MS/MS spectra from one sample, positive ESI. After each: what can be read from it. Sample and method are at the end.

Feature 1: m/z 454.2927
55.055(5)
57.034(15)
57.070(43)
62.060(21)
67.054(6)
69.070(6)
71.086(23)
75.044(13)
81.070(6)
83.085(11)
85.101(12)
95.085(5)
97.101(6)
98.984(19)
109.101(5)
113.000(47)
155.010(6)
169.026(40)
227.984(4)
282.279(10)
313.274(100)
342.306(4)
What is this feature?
Lipid: LPE 16:0 (C21H44NO7P, [M+H]+). RT = 3.8 min.
Peak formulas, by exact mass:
- 313.274 C19H37O3+ (loss of C2H8NO4P)
- 282.279 C18H36NO+ (loss of C3H9O6P)
- 169.026 C4H10O5P+
- 155.010 C3H8O5P+
- 113.000 CH6O4P+
- 109.101 C8H13+
- 98.984 H4O4P+
- 97.101 C7H13+
- 95.085 C7H11+
- 85.101 C6H13+
- 83.085 C6H11+
- 81.070 C6H9+
- 75.044 C3H7O2+
- 71.086 C5H11+
- 69.070 C5H9+
- 67.054 C5H7+
- 62.060 C2H8NO+
- 57.070 C4H9+
- 57.034 C3H5O+
- 55.055 C4H7+

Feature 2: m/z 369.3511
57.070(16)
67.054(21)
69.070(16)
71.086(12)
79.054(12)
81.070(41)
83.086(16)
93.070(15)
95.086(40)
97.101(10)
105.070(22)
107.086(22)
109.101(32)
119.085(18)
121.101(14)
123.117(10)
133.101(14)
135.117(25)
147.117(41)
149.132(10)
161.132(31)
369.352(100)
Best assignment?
Composition C27H45+; not identified further. Likely class: Steroids and steroid derivatives. RT = 3.8 min.
Peak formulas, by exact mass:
- 369.352 C27H45+ (precursor)
- 161.132 C12H17+
- 149.132 C11H17+
- 147.117 C11H15+
- 135.117 C10H15+
- 133.101 C10H13+
- 123.117 C9H15+
- 121.101 C9H13+
- 119.085 C9H11+
- 109.101 C8H13+
- 107.086 C8H11+
- 105.070 C8H9+
- 97.101 C7H13+
- 95.086 C7H11+
- 93.070 C7H9+
- 83.086 C6H11+
- 81.070 C6H9+
- 79.054 C6H7+
- 71.086 C5H11+
- 69.070 C5H9+
- 67.054 C5H7+
- 57.070 C4H9+

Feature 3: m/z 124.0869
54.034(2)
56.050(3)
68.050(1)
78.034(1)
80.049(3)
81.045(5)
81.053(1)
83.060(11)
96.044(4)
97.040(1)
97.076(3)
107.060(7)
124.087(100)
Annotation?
Composition C6H10N3+; not identified further. RT = 3.8 min.
Peak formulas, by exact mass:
- 124.087 C6H10N3+ (precursor)
- 107.060 C6H7N2+ (loss of NH3)
- 97.076 C5H9N2+ (loss of HCN)
- 83.060 C4H7N2+ (loss of C2H3N)
- 81.045 C4H5N2+ (loss of C2H5N)
- 80.049 C5H6N+ (loss of CH4N2)
- 78.034 C5H4N+ (loss of CH6N2)
- 68.050 C4H6N+ (loss of C2H4N2)
- 56.050 C3H6N+ (loss of C3H4N2)
- 54.034 C3H4N+ (loss of C3H6N2)

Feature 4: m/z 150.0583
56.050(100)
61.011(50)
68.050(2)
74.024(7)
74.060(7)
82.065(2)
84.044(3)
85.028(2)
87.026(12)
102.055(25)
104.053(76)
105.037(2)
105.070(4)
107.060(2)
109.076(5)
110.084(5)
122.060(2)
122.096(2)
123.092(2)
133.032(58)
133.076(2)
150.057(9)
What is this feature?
Neutral formula C5H11NO2S ([M+H]+); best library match Methionine, SMILES CSCCC(N)C(=O)O. Stereochemistry is not determined. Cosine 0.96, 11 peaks. RT = 3.8 min.
Peak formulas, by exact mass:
- 150.057 C5H12NO2S+ (precursor)
- 133.032 C5H9O2S+ (loss of NH3)
- 105.037 C4H9OS+ (loss of CH3NO)
- 104.053 C4H10NS+ (loss of CH2O2)
- 102.055 C4H8NO2+ (loss of CH4S)
- 87.026 C4H7S+ (loss of CH5NO2)
- 85.028 C4H5O2+ (loss of CH7NS)
- 84.044 C4H6NO+ (loss of CH6OS)
- 74.060 C3H8NO+ (loss of C2H4OS)
- 74.024 C2H4NO2+ (loss of C3H8S)
- 61.011 C2H5S+ (loss of C3H7NO2)
- 56.050 C3H6N+ (loss of C2H6O2S)

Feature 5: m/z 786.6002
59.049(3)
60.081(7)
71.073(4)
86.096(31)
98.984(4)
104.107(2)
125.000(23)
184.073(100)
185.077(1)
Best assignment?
Lipid: PC 36:2 (C44H84NO8P, [M+H]+). RT = 3.8 min.
Peak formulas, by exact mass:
- 184.073 C5H15NO4P+
- 125.000 C2H6O4P+
- 86.096 C5H12N+
- 60.081 C3H10N+

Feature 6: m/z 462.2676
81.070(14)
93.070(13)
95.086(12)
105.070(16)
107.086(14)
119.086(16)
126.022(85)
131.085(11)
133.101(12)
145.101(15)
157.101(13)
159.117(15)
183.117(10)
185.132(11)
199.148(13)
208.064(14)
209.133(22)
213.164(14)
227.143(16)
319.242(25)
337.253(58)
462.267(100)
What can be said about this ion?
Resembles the [M+H-2H2O]+ spectrum of Taurocholic acid (CC(CCC(=O)NCCS(=O)(=O)O)C1CCC2C3C(O)CC4CC(O)CCC4(C)C3CC(O)C12C, m/z 480.2778); the precursor differs by -H2O. Ion formula C26H40NO4S+. The formula is firmer than the structure. RT = 3.8 min.
Peak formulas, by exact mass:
- 462.267 C26H40NO4S+ (precursor)
- 337.253 C24H33O+ (loss of C2H7NO3S)
- 319.242 C24H31+ (loss of C2H9NO4S)
- 213.164 C16H21+
- 209.133 C16H17+
- 208.064 C7H14NO4S+
- 199.148 C15H19+
- 185.132 C14H17+
- 183.117 C14H15+
- 159.117 C12H15+
- 157.101 C12H13+
- 145.101 C11H13+
- 133.101 C10H13+
- 131.085 C10H11+
- 126.022 C2H8NO3S+
- 119.086 C9H11+
- 107.086 C8H11+
- 105.070 C8H9+
- 95.086 C7H11+
- 93.070 C7H9+
- 81.070 C6H9+

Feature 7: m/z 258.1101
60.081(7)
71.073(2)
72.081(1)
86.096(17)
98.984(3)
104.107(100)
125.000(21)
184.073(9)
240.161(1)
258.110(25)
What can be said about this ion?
Composition C8H21NO6P+; not identified further. RT = 3.9 min.
Peak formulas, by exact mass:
- 258.110 C8H21NO6P+ (precursor)
- 184.073 C5H15NO4P+ (loss of C3H6O2)
- 125.000 C2H6O4P+ (loss of C6H15NO2)
- 104.107 C5H14NO+ (loss of C3H7O5P)
- 86.096 C5H12N+ (loss of C3H9O6P)
- 60.081 C3H10N+ (loss of C5H11O6P)

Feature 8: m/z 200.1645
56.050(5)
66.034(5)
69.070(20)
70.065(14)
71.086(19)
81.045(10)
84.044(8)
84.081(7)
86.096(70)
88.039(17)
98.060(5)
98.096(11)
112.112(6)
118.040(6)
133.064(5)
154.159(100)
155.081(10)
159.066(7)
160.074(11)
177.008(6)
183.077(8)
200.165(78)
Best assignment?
Composition C11H22NO2+; not identified further. Likely class: Carboxylic acids and derivatives. RT = 3.9 min.
Peak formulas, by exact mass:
- 200.165 C11H22NO2+ (precursor)
- 154.159 C10H20N+ (loss of CH2O2)
- 112.112 C7H14N+ (loss of C4H8O2)
- 98.096 C6H12N+ (loss of C5H10O2)
- 98.060 C5H8NO+ (loss of C6H14O)
- 88.039 C3H6NO2+ (loss of C8H16)
- 86.096 C5H12N+ (loss of C6H10O2)
- 84.081 C5H10N+ (loss of C6H12O2)
- 84.044 C4H6NO+ (loss of C7H16O)
- 71.086 C5H11+ (loss of C6H11NO2)
- 70.065 C4H8N+ (loss of C7H14O2)
- 69.070 C5H9+ (loss of C6H13NO2)
- 66.034 C4H4N+ (loss of C7H18O2)
- 56.050 C3H6N+ (loss of C8H16O2)

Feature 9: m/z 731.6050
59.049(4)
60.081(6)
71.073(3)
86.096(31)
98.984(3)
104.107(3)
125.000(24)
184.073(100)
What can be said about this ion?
SM 36:1;O2, C41H83N2O6P, [M+H]+; sphingomyelin by its class-specific fragments. RT = 3.9 min.
Peak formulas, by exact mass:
- 184.073 C5H15NO4P+
- 125.000 C2H6O4P+
- 86.096 C5H12N+
- 60.081 C3H10N+

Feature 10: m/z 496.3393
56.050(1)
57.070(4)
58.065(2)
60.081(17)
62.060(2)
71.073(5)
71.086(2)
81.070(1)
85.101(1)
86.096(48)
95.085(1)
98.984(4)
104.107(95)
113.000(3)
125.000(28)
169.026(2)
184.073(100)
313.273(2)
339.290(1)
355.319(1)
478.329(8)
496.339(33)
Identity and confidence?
LPC 16:0, C24H50NO7P, [M+H]+; lysophosphatidylcholine by its class-specific fragments. RT = 3.9 min.
Peak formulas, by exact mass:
- 496.339 C24H51NO7P+ (precursor)
- 478.329 C24H49NO6P+ (loss of H2O)
- 184.073 C5H15NO4P+
- 125.000 C2H6O4P+
- 104.107 C5H14NO+
- 86.096 C5H12N+
- 60.081 C3H10N+
- 57.070 C4H9+

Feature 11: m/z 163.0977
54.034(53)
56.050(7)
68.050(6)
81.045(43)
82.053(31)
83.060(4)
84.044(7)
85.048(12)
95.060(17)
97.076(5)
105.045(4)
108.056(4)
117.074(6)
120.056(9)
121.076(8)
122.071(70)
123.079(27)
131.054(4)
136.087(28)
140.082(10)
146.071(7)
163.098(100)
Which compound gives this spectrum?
Composition C8H11N4+; not identified further. RT = 3.9 min.
Peak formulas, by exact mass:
- 163.098 C8H11N4+ (precursor)
- 146.071 C8H8N3+ (loss of NH3)
- 136.087 C7H10N3+ (loss of HCN)
- 123.079 C6H9N3+•
- 122.071 C6H8N3+ (loss of C2H3N)
- 121.076 C7H9N2+ (loss of CH2N2)
- 120.056 C6H6N3+ (loss of C2H5N)
- 108.056 C5H6N3+ (loss of C3H5N)
- 105.045 C6H5N2+ (loss of C2H6N2)
- 97.076 C5H9N2+ (loss of C3H2N2)
- 95.060 C5H7N2+ (loss of C3H4N2)
- 83.060 C4H7N2+ (loss of C4H4N2)
- 81.045 C4H5N2+ (loss of C4H6N2)
- 68.050 C4H6N+ (loss of C4H5N3)
- 56.050 C3H6N+ (loss of C5H5N3)
- 54.034 C3H4N+ (loss of C5H7N3)

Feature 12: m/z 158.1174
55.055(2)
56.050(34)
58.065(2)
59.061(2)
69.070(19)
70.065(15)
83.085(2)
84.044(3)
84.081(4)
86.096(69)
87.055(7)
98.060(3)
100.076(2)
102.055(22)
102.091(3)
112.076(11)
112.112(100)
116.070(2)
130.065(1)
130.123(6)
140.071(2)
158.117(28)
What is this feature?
Likely formula C8H15NO2 ([M+H]+, ion C8H16NO2+). Likely class: Carboxylic acids and derivatives. RT = 3.9 min.
Peak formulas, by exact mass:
- 158.117 C8H16NO2+ (precursor)
- 130.123 C7H16NO+ (loss of CO)
- 112.112 C7H14N+ (loss of CH2O2)
- 112.076 C6H10NO+ (loss of C2H6O)
- 102.055 C4H8NO2+ (loss of C4H8)
- 86.096 C5H12N+ (loss of C3H4O2)
- 70.065 C4H8N+ (loss of C4H8O2)
- 69.070 C5H9+ (loss of C3H7NO2)
- 56.050 C3H6N+ (loss of C5H10O2)
Chance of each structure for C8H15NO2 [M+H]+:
- 2-(ethenylamino)-4-methylpentanoic acid, C=CNC(CC(C)C)C(=O)O, p=0.13
- 2-methyl-4-(2-methylpropyl)-1,3-oxazolidin-5-one, CC(C)CC1NC(C)OC1=O, p=0.04
- other, p=0.83

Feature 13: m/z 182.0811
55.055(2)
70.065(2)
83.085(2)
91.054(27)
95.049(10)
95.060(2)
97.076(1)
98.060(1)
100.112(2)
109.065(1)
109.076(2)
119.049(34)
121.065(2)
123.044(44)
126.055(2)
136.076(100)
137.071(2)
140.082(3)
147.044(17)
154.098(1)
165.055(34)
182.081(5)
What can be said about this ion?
Composition C9H12NO3+; not identified further. Likely class: Carboxylic acids and derivatives. RT = 3.9 min.
Peak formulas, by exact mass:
- 182.081 C9H12NO3+ (precursor)
- 165.055 C9H9O3+ (loss of NH3)
- 147.044 C9H7O2+ (loss of H2O + NH3)
- 136.076 C8H10NO+ (loss of CH2O2)
- 123.044 C7H7O2+ (loss of C2H5NO)
- 119.049 C8H7O+ (loss of CH5NO2)
- 95.049 C6H7O+ (loss of C3H5NO2)
- 91.054 C7H7+ (loss of C2H5NO3)

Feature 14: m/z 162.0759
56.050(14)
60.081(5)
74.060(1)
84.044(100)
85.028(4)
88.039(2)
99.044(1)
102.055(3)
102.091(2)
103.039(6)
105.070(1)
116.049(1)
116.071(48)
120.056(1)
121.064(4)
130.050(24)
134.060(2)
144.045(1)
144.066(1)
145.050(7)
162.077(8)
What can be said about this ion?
Neutral formula C6H11NO4 ([M+H]+); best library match Glutamic acid gamma methyl ester, SMILES COC(=O)CCC(N)C(=O)O. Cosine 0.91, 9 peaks. RT = 4.0 min.
Peak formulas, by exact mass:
- 162.077 C6H12NO4+ (precursor)
- 145.050 C6H9O4+ (loss of NH3)
- 144.066 C6H10NO3+ (loss of H2O)
- 130.050 C5H8NO3+ (loss of CH4O)
- 116.071 C5H10NO2+ (loss of CH2O2)
- 103.039 C4H7O3+ (loss of C2H5NO)
- 102.055 C4H8NO2+ (*CCC(N)C(=O)O)
- 99.044 C5H7O2+ (loss of CH5NO2)
- 85.028 C4H5O2+ (loss of C2H7NO2)
- 84.044 C4H6NO+ (loss of C2H6O3)
- 56.050 C3H6N+ (loss of C3H6O4)

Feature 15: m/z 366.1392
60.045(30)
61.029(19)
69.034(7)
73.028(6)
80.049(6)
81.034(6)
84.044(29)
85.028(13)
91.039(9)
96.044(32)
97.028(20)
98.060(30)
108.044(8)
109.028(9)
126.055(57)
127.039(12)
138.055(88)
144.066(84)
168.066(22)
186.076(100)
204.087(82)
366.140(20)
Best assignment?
Composition C14H24NO10+; not identified further. Likely class: Organooxygen compounds. RT = 4.0 min.
Peak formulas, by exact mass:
- 366.140 C14H24NO10+ (precursor)
- 204.087 C8H14NO5+ (loss of C6H10O5)
- 186.076 C8H12NO4+ (loss of C6H12O6)
- 168.066 C8H10NO3+ (loss of C6H14O7)
- 144.066 C6H10NO3+
- 138.055 C7H8NO2+
- 127.039 C6H7O3+
- 126.055 C6H8NO2+
- 109.028 C6H5O2+
- 108.044 C6H6NO+
- 98.060 C5H8NO+
- 97.028 C5H5O2+
- 96.044 C5H6NO+
- 91.039 C3H7O3+
- 85.028 C4H5O2+
- 84.044 C4H6NO+
- 81.034 C5H5O+
- 80.049 C5H6N+
- 73.028 C3H5O2+
- 69.034 C4H5O+
- 61.029 C2H5O2+
- 60.045 C2H6NO+

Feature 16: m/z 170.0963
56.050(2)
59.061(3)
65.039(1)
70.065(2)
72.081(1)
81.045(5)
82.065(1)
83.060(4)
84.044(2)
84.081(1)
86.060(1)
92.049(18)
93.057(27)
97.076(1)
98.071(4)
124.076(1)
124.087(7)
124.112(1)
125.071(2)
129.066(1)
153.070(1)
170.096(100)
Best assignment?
Composition C12H12N+; not identified further. Likely class: Benzene and substituted derivatives. RT = 4.0 min.
Peak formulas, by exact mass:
- 170.096 C12H12N+ (precursor)
- 153.070 C12H9+ (loss of NH3)
- 93.057 C6H7N+•
- 92.049 C6H6N+ (loss of C6H6)
- 70.065 C4H8N+ (loss of C8H4)
- 65.039 C5H5+ (loss of C7H7N)
- 56.050 C3H6N+ (loss of C9H6)

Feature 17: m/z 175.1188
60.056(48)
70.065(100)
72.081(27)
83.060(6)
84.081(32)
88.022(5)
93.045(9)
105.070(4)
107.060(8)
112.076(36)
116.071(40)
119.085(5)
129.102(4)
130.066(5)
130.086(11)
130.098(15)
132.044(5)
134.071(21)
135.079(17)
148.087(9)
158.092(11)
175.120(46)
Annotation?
Likely formula C6H14N4O2 ([M+H]+, ion C6H15N4O2+). Likely class: Carboxylic acids and derivatives. RT = 4.0 min.
Peak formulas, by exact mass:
- 175.120 C6H15N4O2+ (precursor)
- 158.092 C6H12N3O2+ (loss of NH3)
- 130.098 C5H12N3O+ (loss of CH3NO)
- 116.071 C5H10NO2+ (loss of CH5N3)
- 93.045 C5H5N2+ (loss of CH10N2O2)
- 84.081 C5H10N+ (loss of CH5N3O2)
- 83.060 C4H7N2+ (loss of C2H8N2O2)
- 72.081 C4H10N+ (loss of C2H5N3O2)
- 70.065 C4H8N+ (loss of C2H7N3O2)
Chance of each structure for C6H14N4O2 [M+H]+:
- Arginine, NC(N)=NCCCC(N)C(=O)O, p=0.40
- other, p=0.60

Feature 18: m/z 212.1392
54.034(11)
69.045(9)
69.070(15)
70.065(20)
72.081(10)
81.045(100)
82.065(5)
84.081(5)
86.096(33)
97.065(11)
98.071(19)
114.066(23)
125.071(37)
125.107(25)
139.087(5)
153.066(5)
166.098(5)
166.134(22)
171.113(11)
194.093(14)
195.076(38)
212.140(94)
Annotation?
Likely formula C10H17N3O2 ([M+H]+, ion C10H18N3O2+). Likely class: Carboxylic acids and derivatives. RT = 4.0 min.
Peak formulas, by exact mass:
- 212.140 C10H18N3O2+ (precursor)
- 171.113 C8H15N2O2+ (loss of C2H3N)
- 166.134 C9H16N3+ (loss of CH2O2)
- 166.098 C8H12N3O+ (loss of C2H6O)
- 153.066 C7H9N2O2+ (loss of C3H9N)
- 139.087 C7H11N2O+ (loss of C3H7NO)
- 125.107 C7H13N2+ (loss of C3H5NO2)
- 125.071 C6H9N2O+ (loss of C4H9NO)
- 114.066 C4H8N3O+ (loss of C6H10O)
- 98.071 C4H8N3+ (loss of C6H10O2)
- 97.065 C6H9O+ (loss of C4H9N3O)
- 86.096 C5H12N+ (loss of C5H6N2O2)
- 84.081 C5H10N+ (loss of C5H8N2O2)
- 82.065 C5H8N+ (loss of C5H10N2O2)
- 81.045 C4H5N2+ (loss of C6H13NO2)
- 72.081 C4H10N+ (loss of C6H8N2O2)
- 70.065 C4H8N+ (loss of C6H10N2O2)
- 69.070 C5H9+ (loss of C5H9N3O2)
- 69.045 C3H5N2+ (loss of C7H13NO2)
- 54.034 C3H4N+ (loss of C7H14N2O2)

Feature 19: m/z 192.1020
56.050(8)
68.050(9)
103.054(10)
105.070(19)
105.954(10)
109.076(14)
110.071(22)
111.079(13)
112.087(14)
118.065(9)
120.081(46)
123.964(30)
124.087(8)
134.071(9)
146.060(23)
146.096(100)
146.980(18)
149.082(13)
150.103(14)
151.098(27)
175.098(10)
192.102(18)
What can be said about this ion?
Composition C11H14NO2+; not identified further. RT = 4.0 min.
Peak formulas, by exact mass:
- 192.102 C11H14NO2+ (precursor)
- 146.096 C10H12N+ (loss of CH2O2)
- 146.060 C9H8NO+ (loss of C2H6O)
- 120.081 C8H10N+ (loss of C3H4O2)
- 118.065 C8H8N+ (loss of C3H6O2)
- 105.070 C8H9+ (loss of C3H5NO2)
- 103.054 C8H7+ (loss of C3H7NO2)
- 68.050 C4H6N+ (loss of C7H8O2)
- 56.050 C3H6N+ (loss of C8H8O2)

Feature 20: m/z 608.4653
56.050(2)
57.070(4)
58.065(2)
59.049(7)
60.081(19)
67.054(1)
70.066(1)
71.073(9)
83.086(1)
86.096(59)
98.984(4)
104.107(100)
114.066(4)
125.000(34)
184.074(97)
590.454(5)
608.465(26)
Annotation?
Fragments are those of a lysophosphatidylcholine. Mass fits LPC 24:0, C32H66NO7P, as [M+H]+. RT = 4.0 min.
Peak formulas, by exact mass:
- 608.465 C32H67NO7P+ (precursor)
- 590.454 C32H65NO6P+ (loss of H2O)
- 184.074 C5H15NO4P+
- 125.000 C2H6O4P+
- 104.107 C5H14NO+
- 98.984 H4O4P+
- 86.096 C5H12N+
- 60.081 C3H10N+
- 59.049 C3H7O+
- 57.070 C4H9+

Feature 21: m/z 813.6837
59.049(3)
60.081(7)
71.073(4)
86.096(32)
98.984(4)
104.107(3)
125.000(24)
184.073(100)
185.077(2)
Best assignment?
Fragments are those of a sphingomyelin. Mass fits SM 42:2;O2, C47H93N2O6P, as [M+H]+. RT = 4.0 min.
Peak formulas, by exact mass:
- 184.073 C5H15NO4P+
- 125.000 C2H6O4P+
- 98.984 H4O4P+
- 86.096 C5H12N+
- 60.081 C3H10N+

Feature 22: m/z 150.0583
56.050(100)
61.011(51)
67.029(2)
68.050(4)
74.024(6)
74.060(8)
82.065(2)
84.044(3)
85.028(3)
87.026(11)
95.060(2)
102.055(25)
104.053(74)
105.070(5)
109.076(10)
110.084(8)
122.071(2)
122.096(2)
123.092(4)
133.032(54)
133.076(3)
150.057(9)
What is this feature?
[M+H]+, C5H11NO2S, CSCCC(N)C(=O)O, Methionine [level 2] Isomers are not excluded. Compound class: Organic acids and derivatives > Carboxylic acids and derivatives. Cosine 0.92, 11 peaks. RT = 4.0 min.
Peak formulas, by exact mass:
- 150.057 C5H12NO2S+ (precursor)
- 133.032 C5H9O2S+ (loss of NH3)
- 104.053 C4H10NS+ (loss of CH2O2)
- 102.055 C4H8NO2+ (loss of CH4S)
- 87.026 C4H7S+ (loss of CH5NO2)
- 85.028 C4H5O2+ (loss of CH7NS)
- 84.044 C4H6NO+ (loss of CH6OS)
- 74.060 C3H8NO+ (loss of C2H4OS)
- 74.024 C2H4NO2+ (loss of C3H8S)
- 61.011 C2H5S+ (loss of C3H7NO2)
- 56.050 C3H6N+ (loss of C2H6O2S)

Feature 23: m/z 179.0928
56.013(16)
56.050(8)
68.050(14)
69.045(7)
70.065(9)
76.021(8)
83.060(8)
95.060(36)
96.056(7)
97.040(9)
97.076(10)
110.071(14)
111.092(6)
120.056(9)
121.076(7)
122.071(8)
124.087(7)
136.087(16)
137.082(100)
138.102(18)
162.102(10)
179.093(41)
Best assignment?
Composition C8H11N4O+; not identified further. RT = 4.0 min.
Peak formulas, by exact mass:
- 179.093 C8H11N4O+ (precursor)
- 137.082 C6H9N4+ (loss of C2H2O)
- 136.087 C7H10N3+ (loss of HNCO)
- 124.087 C6H10N3+ (loss of C2HNO)
- 122.071 C6H8N3+ (loss of C2H3NO)
- 121.076 C7H9N2+ (loss of CH2N2O)
- 120.056 C6H6N3+ (loss of C2H5NO)
- 111.092 C6H11N2+ (loss of C2N2O)
- 110.071 C5H8N3+ (loss of C3H3NO)
- 97.076 C5H9N2+ (loss of C3H2N2O)
- 97.040 C4H5N2O+ (loss of C4H6N2)
- 96.056 C4H6N3+ (loss of C4H5NO)
- 95.060 C5H7N2+ (loss of C3H4N2O)
- 83.060 C4H7N2+ (loss of C4H4N2O)
- 70.065 C4H8N+ (loss of C4H3N3O)
- 69.045 C3H5N2+ (loss of C5H6N2O)
- 68.050 C4H6N+ (loss of C4H5N3O)
- 56.050 C3H6N+ (loss of C5H5N3O)
- 56.013 C2H2NO+ (loss of C6H9N3)

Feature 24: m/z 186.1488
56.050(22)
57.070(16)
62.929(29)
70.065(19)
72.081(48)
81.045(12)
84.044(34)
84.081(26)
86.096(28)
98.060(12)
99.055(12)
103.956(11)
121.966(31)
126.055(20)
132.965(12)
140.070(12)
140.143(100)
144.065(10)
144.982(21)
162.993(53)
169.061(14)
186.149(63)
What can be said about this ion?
Composition C10H20NO2+; not identified further. RT = 4.0 min.
Peak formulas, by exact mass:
- 186.149 C10H20NO2+ (precursor)
- 140.143 C9H18N+ (loss of CH2O2)
- 98.060 C5H8NO+ (loss of C5H12O)
- 86.096 C5H12N+ (loss of C5H8O2)
- 84.081 C5H10N+ (loss of C5H10O2)
- 84.044 C4H6NO+ (loss of C6H14O)
- 72.081 C4H10N+ (loss of C6H10O2)
- 70.065 C4H8N+ (loss of C6H12O2)
- 57.070 C4H9+ (loss of C6H11NO2)
- 56.050 C3H6N+ (loss of C7H14O2)

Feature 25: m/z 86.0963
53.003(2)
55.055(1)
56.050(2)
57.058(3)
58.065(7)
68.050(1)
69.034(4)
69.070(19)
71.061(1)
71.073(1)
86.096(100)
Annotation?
Composition C5H12N+; not identified further. RT = 4.1 min.
Peak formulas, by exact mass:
- 86.096 C5H12N+ (precursor)
- 69.070 C5H9+ (loss of NH3)
- 58.065 C3H8N+ (loss of C2H4)
- 56.050 C3H6N+ (loss of C2H6)

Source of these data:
Species: Mus musculus
Mass spectrometer: Q Exactive
Sample metadata: time: 12 days post infection; method: C8 reverse phase, positive mode, Q Exactive ddMS2; treatment: uninfected control; distance from anus: 35 cm; setting: jejunum; health: healthy; material: small intestine tissue
Project: Mice GIMap Small-Intestine Positive
Accession: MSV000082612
